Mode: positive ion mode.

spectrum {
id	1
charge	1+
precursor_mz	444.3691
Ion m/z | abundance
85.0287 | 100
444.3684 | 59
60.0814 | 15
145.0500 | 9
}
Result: Level 3: CAR 18:0;O | C25H49NO5 | [M+H]+. Retention 6.6 min.
Fragment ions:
60.0814 C3H10N+
85.0287 C4H5O2+
145.0500 C6H9O4+
444.3684 C25H50NO5+ precursor

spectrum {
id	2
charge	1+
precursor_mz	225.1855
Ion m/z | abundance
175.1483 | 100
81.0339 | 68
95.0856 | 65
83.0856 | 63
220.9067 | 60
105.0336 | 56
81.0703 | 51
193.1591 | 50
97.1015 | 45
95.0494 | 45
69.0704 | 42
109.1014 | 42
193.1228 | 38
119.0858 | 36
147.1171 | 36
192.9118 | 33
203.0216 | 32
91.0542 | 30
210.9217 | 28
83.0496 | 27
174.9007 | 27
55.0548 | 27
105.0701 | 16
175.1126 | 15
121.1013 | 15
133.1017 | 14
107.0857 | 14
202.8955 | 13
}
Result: Ion formula C14H25O2+; adduct and structure open. (p = 0.98). Retention 6.6 min.
Fragment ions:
55.0548 C4H7+
69.0704 C5H9+
81.0339 C5H5O+
81.0703 C6H9+
83.0496 C5H7O+
83.0856 C6H11+
91.0542 C7H7+
95.0494 C6H7O+
95.0856 C7H11+
97.1015 C7H13+
105.0701 C8H9+
107.0857 C8H11+
109.1014 C8H13+
119.0858 C9H11+
121.1013 C9H13+
147.1171 C11H15+
175.1483 C13H19+
193.1591 C13H21O+

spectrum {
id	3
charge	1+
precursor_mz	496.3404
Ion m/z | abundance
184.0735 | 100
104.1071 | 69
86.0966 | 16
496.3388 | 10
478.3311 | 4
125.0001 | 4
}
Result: [M+H]+ of LPC 16:0, C24H50NO7P (rule-based lipid annotation). Retention 6.6 min.
Fragment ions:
86.0966 C5H12N+
104.1071 C5H14NO+
125.0001 C2H6O4P+
184.0735 C5H15NO4P+
478.3311 C24H49NO6P+
496.3388 C24H51NO7P+ precursor

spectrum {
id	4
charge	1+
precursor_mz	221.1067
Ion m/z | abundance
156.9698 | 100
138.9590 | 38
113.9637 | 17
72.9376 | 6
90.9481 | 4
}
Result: No annotation. Retention 6.6 min.

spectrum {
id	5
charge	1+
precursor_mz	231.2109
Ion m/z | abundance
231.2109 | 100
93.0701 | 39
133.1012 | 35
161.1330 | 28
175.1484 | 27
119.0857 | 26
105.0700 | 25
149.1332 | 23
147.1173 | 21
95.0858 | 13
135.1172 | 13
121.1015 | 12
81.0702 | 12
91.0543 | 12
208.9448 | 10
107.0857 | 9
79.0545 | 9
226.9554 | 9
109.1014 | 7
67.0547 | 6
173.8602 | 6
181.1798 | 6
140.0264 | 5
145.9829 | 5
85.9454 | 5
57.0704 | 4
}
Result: Ion formula C17H27+; adduct and structure open. (p = 1.00). Retention 6.6 min.
Fragment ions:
57.0704 C4H9+
67.0547 C5H7+
79.0545 C6H7+
81.0702 C6H9+
91.0543 C7H7+
93.0701 C7H9+
95.0858 C7H11+
105.0700 C8H9+
107.0857 C8H11+
109.1014 C8H13+
119.0857 C9H11+
121.1015 C9H13+
133.1012 C10H13+
135.1172 C10H15+
147.1173 C11H15+
149.1332 C11H17+
161.1330 C12H17+
175.1484 C13H19+
231.2109 C17H27+ precursor

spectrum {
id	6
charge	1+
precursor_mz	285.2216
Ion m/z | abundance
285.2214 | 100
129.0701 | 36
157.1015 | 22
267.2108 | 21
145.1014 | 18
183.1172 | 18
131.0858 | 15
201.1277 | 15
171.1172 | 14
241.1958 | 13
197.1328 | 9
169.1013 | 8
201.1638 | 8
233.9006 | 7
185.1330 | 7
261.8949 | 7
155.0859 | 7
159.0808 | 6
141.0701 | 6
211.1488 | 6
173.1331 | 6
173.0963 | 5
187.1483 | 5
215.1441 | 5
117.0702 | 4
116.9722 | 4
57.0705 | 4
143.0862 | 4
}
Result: Ion formula C20H29O+; adduct and structure open. (p = 1.00). Retention 6.6 min.
Fragment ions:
57.0705 C4H9+
117.0702 C9H9+
129.0701 C10H9+
131.0858 C10H11+
141.0701 C11H9+
143.0862 C11H11+
145.1014 C11H13+
155.0859 C12H11+
157.1015 C12H13+
159.0808 C11H11O+
169.1013 C13H13+
171.1172 C13H15+
173.0963 C12H13O+
173.1331 C13H17+
183.1172 C14H15+
185.1330 C14H17+
187.1483 C14H19+
197.1328 C15H17+
201.1277 C14H17O+
201.1638 C15H21+
211.1488 C16H19+
215.1441 C15H19O+
241.1958 C18H25+
267.2108 C20H27+
285.2214 C20H29O+ precursor

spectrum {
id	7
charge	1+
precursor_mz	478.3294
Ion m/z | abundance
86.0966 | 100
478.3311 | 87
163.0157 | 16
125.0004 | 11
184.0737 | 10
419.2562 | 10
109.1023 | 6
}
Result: Ion formula C24H49NO6P+; adduct and structure open. Likely class: Glycerophospholipids. (p = 1.00). Retention 6.6 min.
Fragment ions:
86.0966 C5H12N+
125.0004 C2H6O4P+
163.0157 C5H8O4P+
184.0737 C5H15NO4P+
419.2562 C21H40O6P+
478.3311 C24H49NO6P+ precursor

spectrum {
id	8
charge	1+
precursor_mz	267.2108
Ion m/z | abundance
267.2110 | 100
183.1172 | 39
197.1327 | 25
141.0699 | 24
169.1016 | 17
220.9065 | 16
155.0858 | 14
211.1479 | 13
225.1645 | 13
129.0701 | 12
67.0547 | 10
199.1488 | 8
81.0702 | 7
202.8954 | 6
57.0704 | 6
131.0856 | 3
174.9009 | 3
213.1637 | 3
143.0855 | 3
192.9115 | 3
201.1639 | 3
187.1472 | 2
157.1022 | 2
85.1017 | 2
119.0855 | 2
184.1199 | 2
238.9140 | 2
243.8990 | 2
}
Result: Ion formula C20H27+; adduct and structure open. (p = 0.97). Retention 6.6 min.
Fragment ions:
57.0704 C4H9+
67.0547 C5H7+
81.0702 C6H9+
85.1017 C6H13+
119.0855 C9H11+
129.0701 C10H9+
131.0856 C10H11+
141.0699 C11H9+
143.0855 C11H11+
155.0858 C12H11+
157.1022 C12H13+
169.1016 C13H13+
183.1172 C14H15+
197.1327 C15H17+
199.1488 C15H19+
201.1639 C15H21+
211.1479 C16H19+
213.1637 C16H21+
225.1645 C17H21+
267.2110 C20H27+ precursor
Candidates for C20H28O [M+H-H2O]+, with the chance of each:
22% Dehydroabietal, CC(C)c1ccc2c(c1)CCC1C(C)(C=O)CCCC21C
78% none of these

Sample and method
Source: Mus musculus
Instrument: Q Exactive
Extract: methanol-water (1:1)
Sex: female
Material: vagina
Method: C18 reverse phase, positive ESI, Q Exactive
Data set: ABX 3D Mouse Plates 17-21
Keywords: Antibiotics, mouse models
